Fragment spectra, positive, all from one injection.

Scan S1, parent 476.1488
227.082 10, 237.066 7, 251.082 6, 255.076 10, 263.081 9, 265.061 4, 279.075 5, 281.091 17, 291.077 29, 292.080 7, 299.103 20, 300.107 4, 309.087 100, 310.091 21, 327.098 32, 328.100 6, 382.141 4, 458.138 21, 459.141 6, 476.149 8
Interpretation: C22H26N3O7S+; most likely C22H25N3O7S as [M+H]+. No structure assigned. Estimated probability 0.99. Elutes at 4.9 min.
Assigned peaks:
476.149 precursor
458.138 C22H24N3O6S+ (loss of H2O)
382.141 C20H20N3O5+ (loss of C2H6O2S)
327.098 C17H15N2O5+
309.087 C17H13N2O4+
299.103 C16H15N2O4+
291.077 C17H11N2O3+
281.091 C16H13N2O3+
265.061 C15H9N2O3+
263.081 C16H11N2O2+
255.076 C14H11N2O3+
251.082 C15H11N2O2+
237.066 C14H9N2O2+
227.082 C13H11N2O2+

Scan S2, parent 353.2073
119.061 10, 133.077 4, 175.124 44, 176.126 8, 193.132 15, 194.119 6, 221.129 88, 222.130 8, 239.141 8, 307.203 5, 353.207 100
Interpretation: C18H29N2O5+; most likely C18H28N2O5 as [M+H]+. No structure assigned. Estimated probability 0.71. Elutes at 4.3 min.
Assigned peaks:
353.207 precursor
307.203 C17H27N2O3+ (loss of CH2O2)
221.129 C12H17N2O2+
175.124 C11H15N2+
133.077 C8H9N2+
119.061 C7H7N2+

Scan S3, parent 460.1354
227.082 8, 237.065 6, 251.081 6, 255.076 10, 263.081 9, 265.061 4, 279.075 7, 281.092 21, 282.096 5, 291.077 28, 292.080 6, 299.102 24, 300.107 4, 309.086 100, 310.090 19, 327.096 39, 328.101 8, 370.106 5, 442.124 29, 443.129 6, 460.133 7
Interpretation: C21H22N3O9+; most likely C21H21N3O9 as [M+H]+. No structure assigned. Estimated probability 0.92. Elutes at 4.2 min.
Assigned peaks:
460.133 precursor
442.124 C21H20N3O8+ (loss of H2O)
327.096 C14H17NO8+•
309.086 C17H13N2O4+
299.102 C16H15N2O4+
291.077 C17H11N2O3+
281.092 C16H13N2O3+
265.061 C15H9N2O3+
263.081 C16H11N2O2+
255.076 C14H11N2O3+
227.082 C13H11N2O2+

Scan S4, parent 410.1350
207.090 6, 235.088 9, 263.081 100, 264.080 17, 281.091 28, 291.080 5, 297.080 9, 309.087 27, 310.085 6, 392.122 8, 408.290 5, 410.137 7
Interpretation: C21H20N3O6+; most likely C21H19N3O6 as [M+H]+. No structure assigned. Estimated probability 0.94. Elutes at 4.9 min.
Chance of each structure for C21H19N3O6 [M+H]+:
CC(O)C(NC(=O)c1cc2c([nH]c3ccccc32)c(-c2ccc(CO)o2)n1)C(=O)O (in silico), p=16%
other, p=84%
Assigned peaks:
410.137 precursor
309.087 C17H13N2O4+
281.091 C13H15NO6+•
263.081 C16H11N2O2+
235.088 C15H11N2O+

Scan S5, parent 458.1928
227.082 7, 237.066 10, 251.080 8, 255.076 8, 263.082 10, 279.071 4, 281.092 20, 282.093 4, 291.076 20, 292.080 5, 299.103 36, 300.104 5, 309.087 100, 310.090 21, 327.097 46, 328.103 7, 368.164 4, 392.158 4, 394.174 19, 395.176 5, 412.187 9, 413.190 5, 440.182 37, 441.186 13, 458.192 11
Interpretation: C23H28N3O7+; most likely C23H27N3O7 as [M+H]+. No structure assigned. Estimated probability 0.93. Elutes at 5.1 min.
Assigned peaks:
458.192 precursor
440.182 C23H26N3O6+ (loss of H2O)
412.187 C22H26N3O5+ (loss of CH2O2)
394.174 C19H26N2O7+•
327.097 C17H15N2O5+
309.087 C17H13N2O4+
300.104 C20H14NO2+
299.103 C16H15N2O4+
281.092 C16H13N2O3+
263.082 C16H11N2O2+
255.076 C14H11N2O3+
237.066 C14H9N2O2+
227.082 C13H11N2O2+

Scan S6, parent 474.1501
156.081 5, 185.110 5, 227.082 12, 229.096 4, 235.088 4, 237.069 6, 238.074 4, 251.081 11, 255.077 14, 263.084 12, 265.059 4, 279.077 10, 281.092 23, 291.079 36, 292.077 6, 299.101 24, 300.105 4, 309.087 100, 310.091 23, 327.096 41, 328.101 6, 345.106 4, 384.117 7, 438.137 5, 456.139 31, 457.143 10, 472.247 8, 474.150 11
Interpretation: C22H24N3O9+; most likely C22H23N3O9 as [M+H]+. No structure assigned. Estimated probability 0.94. Elutes at 4.2 min.
Chance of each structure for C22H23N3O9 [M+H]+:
O=C(O)CCC(NC(=O)c1cc2c([nH]c3ccccc32)c(C(=O)CC(O)C(O)CO)n1)C(=O)O (in silico), p=11%
other, p=89%
Assigned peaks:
474.150 precursor
456.139 C22H22N3O8+ (loss of H2O)
327.096 C14H17NO8+•
309.087 C17H13N2O4+
299.101 C13H17NO7+•
281.092 C16H13N2O3+
279.077 C16H11N2O3+
255.077 C14H11N2O3+
251.081 C15H11N2O2+
227.082 C13H11N2O2+
156.081 C11H10N+

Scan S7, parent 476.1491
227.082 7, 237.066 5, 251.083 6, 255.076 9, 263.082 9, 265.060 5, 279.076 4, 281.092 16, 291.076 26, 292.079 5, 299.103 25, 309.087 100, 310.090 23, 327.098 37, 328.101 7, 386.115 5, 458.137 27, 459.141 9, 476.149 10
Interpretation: C22H26N3O7S+; most likely C22H25N3O7S as [M+H]+. No structure assigned. Estimated probability 0.99. Elutes at 4.8 min.
Assigned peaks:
476.149 precursor
458.137 C22H24N3O6S+ (loss of H2O)
386.115 C22H16N3O4+ (loss of H10O3S)
327.098 C17H15N2O5+
309.087 C17H13N2O4+
299.103 C16H15N2O4+
291.076 C17H11N2O3+
281.092 C16H13N2O3+
279.076 C16H11N2O3+
265.060 C15H9N2O3+
263.082 C16H11N2O2+
255.076 C14H11N2O3+
237.066 C14H9N2O2+
227.082 C13H11N2O2+

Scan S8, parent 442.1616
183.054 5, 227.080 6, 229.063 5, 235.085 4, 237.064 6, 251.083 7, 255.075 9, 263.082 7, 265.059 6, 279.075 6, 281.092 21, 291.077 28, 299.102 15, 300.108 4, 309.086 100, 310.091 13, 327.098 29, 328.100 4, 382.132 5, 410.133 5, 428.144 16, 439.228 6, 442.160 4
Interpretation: C22H24N3O7+; most likely C22H23N3O7 as [M+H]+. No structure assigned. Likely class: Harmala alkaloids. Estimated probability 0.96. Elutes at 4.3 min.
Chance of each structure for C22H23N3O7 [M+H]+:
O=C(CC(O)C(O)CO)c1nc(C(=O)N2CCCC2C(=O)O)cc2c1[nH]c1ccccc12 (in silico), p=17%
other, p=83%
Assigned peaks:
442.160 precursor
428.144 C21H22N3O7+ (loss of CH2)
327.098 C17H15N2O5+
309.086 C17H13N2O4+
299.102 C16H15N2O4+
291.077 C17H11N2O3+
281.092 C16H13N2O3+
263.082 C16H11N2O2+
251.083 C15H11N2O2+

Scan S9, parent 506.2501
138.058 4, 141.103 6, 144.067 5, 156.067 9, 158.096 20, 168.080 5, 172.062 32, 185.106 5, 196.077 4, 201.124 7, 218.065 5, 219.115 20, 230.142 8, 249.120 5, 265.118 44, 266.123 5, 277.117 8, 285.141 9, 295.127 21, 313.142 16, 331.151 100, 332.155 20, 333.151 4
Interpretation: No confident match or formula. Elutes at 4.3 min.

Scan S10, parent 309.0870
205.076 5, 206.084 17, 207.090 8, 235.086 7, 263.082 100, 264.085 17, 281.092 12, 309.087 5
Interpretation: Composition C17H13N2O4+; not identified further. Estimated probability 1.00. Elutes at 4.5 min.
Assigned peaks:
309.087 precursor
281.092 C16H13N2O3+ (loss of CO)
263.082 C16H11N2O2+ (loss of CH2O2)
235.086 C15H11N2O+ (loss of C2H2O3)
206.084 C14H10N2+•
205.076 C14H9N2+

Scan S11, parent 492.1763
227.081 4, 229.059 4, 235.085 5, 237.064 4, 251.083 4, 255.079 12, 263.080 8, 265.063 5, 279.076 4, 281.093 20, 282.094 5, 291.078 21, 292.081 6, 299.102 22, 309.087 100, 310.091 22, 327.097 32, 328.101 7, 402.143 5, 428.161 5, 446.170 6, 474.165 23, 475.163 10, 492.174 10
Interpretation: C26H26N3O7+; most likely C26H25N3O7 as [M+H]+. No structure assigned. Estimated probability 0.97. Elutes at 5.2 min.
Assigned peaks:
492.174 precursor
474.165 C26H24N3O6+ (loss of H2O)
446.170 C25H24N3O5+ (loss of CH2O2)
428.161 C25H22N3O4+ (loss of CH2O2 + H2O)
327.097 C17H15N2O5+
309.087 C17H13N2O4+
299.102 C16H15N2O4+
291.078 C17H11N2O3+
281.093 C16H13N2O3+
279.076 C16H11N2O3+
255.079 C17H9N3+•
251.083 C15H11N2O2+
227.081 C13H11N2O2+

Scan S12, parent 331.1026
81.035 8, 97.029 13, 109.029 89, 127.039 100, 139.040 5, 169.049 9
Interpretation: Composition C14H19O9+; not identified further. Estimated probability 1.00. Elutes at 5.4 min.
Chance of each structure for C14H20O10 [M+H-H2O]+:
CC(=O)OCC1OC(O)C(OC(C)=O)C(OC(C)=O)C1OC(C)=O, p=18%
other, p=82%
Assigned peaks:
169.049 C8H9O4+
139.040 C7H7O3+
127.039 C6H7O3+
109.029 C6H5O2+
97.029 C5H5O2+

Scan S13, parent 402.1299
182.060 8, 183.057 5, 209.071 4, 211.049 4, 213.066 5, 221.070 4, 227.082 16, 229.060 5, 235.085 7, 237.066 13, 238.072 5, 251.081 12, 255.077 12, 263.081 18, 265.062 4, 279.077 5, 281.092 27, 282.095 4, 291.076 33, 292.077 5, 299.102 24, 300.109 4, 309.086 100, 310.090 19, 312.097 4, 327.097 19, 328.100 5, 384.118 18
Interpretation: C19H20N3O7+; most likely C19H19N3O7 as [M+H]+. No structure assigned. Estimated probability 0.93. Elutes at 4.2 min.
Assigned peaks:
384.118 C19H18N3O6+ (loss of H2O)
327.097 C17H15N2O5+ (loss of C2H5NO2)
309.086 C17H13N2O4+ (loss of C2H7NO3)
299.102 C13H17NO7+•
291.076 C17H11N2O3+
281.092 C16H13N2O3+
279.077 C16H11N2O3+
265.062 C15H9N2O3+
263.081 C16H11N2O2+
255.077 C14H11N2O3+
251.081 C15H11N2O2+
237.066 C14H9N2O2+
227.082 C13H11N2O2+
221.070 C14H9N2O+
213.066 C12H9N2O2+
209.071 C13H9N2O+
182.060 C12H8NO+

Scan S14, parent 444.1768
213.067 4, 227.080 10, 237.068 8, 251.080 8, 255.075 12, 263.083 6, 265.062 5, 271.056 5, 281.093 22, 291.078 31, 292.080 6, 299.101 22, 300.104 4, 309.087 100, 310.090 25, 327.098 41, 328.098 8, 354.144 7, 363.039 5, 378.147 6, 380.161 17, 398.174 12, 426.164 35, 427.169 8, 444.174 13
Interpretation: C22H26N3O7+; most likely C22H25N3O7 as [M+H]+. No structure assigned. Estimated probability 0.95. Elutes at 4.9 min.
Assigned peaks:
444.174 precursor
380.161 C21H22N3O4+ (loss of CH2O2 + H2O)
354.144 C19H20N3O4+ (loss of C3H6O3)
327.098 C17H15N2O5+
309.087 C17H13N2O4+
299.101 C13H17NO7+•
281.093 C16H13N2O3+
271.056 C10H11N2O7+
265.062 C15H9N2O3+
263.083 C16H11N2O2+
227.080 C10H13NO5+•
213.067 C12H9N2O2+

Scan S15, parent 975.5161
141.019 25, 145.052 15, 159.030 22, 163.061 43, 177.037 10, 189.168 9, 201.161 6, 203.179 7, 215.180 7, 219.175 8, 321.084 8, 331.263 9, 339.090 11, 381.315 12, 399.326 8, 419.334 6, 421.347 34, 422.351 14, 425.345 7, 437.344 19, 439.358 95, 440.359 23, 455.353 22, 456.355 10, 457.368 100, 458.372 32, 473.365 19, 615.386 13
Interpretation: C48H79O20+; most likely C48H78O20 as [M+H]+. No structure assigned. Estimated probability 0.92. Elutes at 4.8 min.
Assigned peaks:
473.365 C30H49O4+
457.368 C30H49O3+
455.353 C30H47O3+
439.358 C30H47O2+
421.347 C30H45O+
399.326 C27H43O2+
381.315 C27H41O+
331.263 C22H35O2+
321.084 C12H17O10+
219.175 C15H23O+
215.180 C16H23+
163.061 C6H11O5+
141.019 C6H5O4+

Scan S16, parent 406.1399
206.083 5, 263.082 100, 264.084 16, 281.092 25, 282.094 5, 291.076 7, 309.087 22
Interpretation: C22H20N3O5+; most likely C22H19N3O5 as [M+H]+. No structure assigned. Estimated probability 0.98. Elutes at 5.0 min.
Chance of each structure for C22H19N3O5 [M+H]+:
O=C(O)C1CCCN1C(=O)c1cc2c([nH]c3ccccc32)c(-c2ccc(CO)o2)n1 (in silico), p=21%
other, p=79%
Assigned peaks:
309.087 C17H13N2O4+ (loss of C5H7NO)
291.076 C17H11N2O3+
281.092 C16H13N2O3+
263.082 C16H11N2O2+

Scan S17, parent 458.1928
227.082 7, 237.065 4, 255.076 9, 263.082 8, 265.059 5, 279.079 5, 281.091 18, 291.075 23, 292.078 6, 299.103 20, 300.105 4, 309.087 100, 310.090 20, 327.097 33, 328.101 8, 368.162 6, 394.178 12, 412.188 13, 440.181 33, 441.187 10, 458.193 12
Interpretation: C23H28N3O7+; most likely C23H27N3O7 as [M+H]+. No structure assigned. Estimated probability 0.93. Elutes at 5.1 min.
Assigned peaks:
458.193 precursor
440.181 C23H26N3O6+ (loss of H2O)
412.188 C22H26N3O5+ (loss of CH2O2)
394.178 C22H24N3O4+ (loss of CH2O2 + H2O)
368.162 C20H22N3O4+ (loss of C3H6O3)
327.097 C17H15N2O5+
309.087 C17H13N2O4+
299.103 C16H15N2O4+
291.075 C14H13NO6+•
281.091 C16H13N2O3+
263.082 C16H11N2O2+
255.076 C14H11N2O3+
237.065 C14H9N2O2+
227.082 C13H11N2O2+

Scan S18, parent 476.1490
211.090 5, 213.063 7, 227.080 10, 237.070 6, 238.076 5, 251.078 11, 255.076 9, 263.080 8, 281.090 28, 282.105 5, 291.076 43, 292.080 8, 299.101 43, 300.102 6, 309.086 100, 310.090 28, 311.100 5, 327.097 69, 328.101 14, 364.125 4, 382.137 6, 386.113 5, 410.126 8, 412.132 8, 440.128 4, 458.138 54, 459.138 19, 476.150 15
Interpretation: C22H26N3O7S+; most likely C22H25N3O7S as [M+H]+. No structure assigned. Estimated probability 0.99. Elutes at 4.8 min.
Assigned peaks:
476.150 precursor
458.138 C22H24N3O6S+ (loss of H2O)
440.128 C22H22N3O5S+ (loss of 2 H2O)
412.132 C21H22N3O4S+ (loss of CH2O2 + H2O)
386.113 C22H16N3O4+ (loss of H10O3S)
309.086 C14H15NO7+•
299.101 C13H17NO7+•
291.076 C17H11N2O3+
282.105 C16H16N3S+
281.090 C13H15NO6+•
255.076 C14H11N2O3+
238.076 C8H16NO5S+
211.090 C10H15N2OS+

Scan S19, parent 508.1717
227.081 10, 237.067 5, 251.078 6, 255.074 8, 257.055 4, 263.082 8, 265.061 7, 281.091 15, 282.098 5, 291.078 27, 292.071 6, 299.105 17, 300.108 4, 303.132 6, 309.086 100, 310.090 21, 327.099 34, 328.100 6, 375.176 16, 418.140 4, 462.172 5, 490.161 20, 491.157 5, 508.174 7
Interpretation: C26H26N3O8+; most likely C26H25N3O8 as [M+H]+. No structure assigned. Estimated probability 0.95. Elutes at 4.7 min.
Assigned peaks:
508.174 precursor
490.161 C26H24N3O7+ (loss of H2O)
418.140 C23H20N3O5+ (loss of C3H6O3)
327.099 C17H15N2O5+
309.086 C17H13N2O4+
299.105 C19H13N3O+•
292.071 C16H10N3O3+
291.078 C17H11N2O3+
282.098 C13H16NO6+
281.091 C13H15NO6+•
265.061 C15H9N2O3+
263.082 C16H11N2O2+
257.055 C13H9N2O4+
237.067 C14H9N2O2+
227.081 C13H11N2O2+

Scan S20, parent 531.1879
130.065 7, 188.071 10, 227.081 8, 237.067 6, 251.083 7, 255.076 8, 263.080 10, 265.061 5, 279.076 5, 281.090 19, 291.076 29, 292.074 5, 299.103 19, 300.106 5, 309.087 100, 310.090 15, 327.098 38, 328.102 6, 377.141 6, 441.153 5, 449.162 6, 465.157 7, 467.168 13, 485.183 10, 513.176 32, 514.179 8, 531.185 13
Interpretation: C28H27N4O7+; most likely C28H26N4O7 as [M+H]+. No structure assigned. Estimated probability 0.99. Elutes at 5.2 min.
Assigned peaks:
531.185 precursor
513.176 C28H25N4O6+ (loss of H2O)
485.183 C27H25N4O5+ (loss of CH2O2)
467.168 C24H25N3O7+•
465.157 C27H21N4O4+ (loss of CH6O3)
327.098 C17H15N2O5+
309.087 C17H13N2O4+
299.103 C16H15N2O4+
291.076 C17H11N2O3+
281.090 C13H15NO6+•
279.076 C16H11N2O3+
265.061 C15H9N2O3+
237.067 C14H9N2O2+
227.081 C13H11N2O2+
188.071 C11H10NO2+
130.065 C9H8N+

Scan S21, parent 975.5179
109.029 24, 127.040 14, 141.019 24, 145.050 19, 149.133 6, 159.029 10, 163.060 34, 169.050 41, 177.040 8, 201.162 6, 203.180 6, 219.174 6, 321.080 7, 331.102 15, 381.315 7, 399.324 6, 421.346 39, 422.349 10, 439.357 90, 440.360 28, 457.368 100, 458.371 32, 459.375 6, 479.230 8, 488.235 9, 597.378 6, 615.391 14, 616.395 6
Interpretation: C48H79O20+; most likely C48H78O20 as [M+H]+. No structure assigned. Estimated probability 0.96. Elutes at 5.4 min.
Assigned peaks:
615.391 C36H55O8+
597.378 C36H53O7+
479.230 C25H35O9+
457.368 C30H49O3+
439.357 C30H47O2+
421.346 C30H45O+
399.324 C27H43O2+
381.315 C27H41O+
331.102 C14H19O9+
219.174 C15H23O+
203.180 C15H23+
177.040 C6H9O6+
169.050 C8H9O4+
163.060 C6H11O5+
159.029 C6H7O5+
149.133 C11H17+
145.050 C6H9O4+
141.019 C6H5O4+
127.040 C6H7O3+
109.029 C6H5O2+

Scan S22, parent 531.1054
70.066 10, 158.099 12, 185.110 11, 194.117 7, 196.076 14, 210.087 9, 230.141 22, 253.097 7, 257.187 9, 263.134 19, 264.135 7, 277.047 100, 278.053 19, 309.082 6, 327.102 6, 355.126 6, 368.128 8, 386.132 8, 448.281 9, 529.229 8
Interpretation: Unassigned. Elutes at 4.4 min.

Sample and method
Source given for the study: food metagenome
Instrument: maXis
Setting: solid material, frozen
Method: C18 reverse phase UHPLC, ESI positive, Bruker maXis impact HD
Extract: ethanol-water (19:1)
Material: Miso_fermented_soybean_paste
Food category: food_source_plant
Data set: GFOP - Food - Beverage - Data set 1
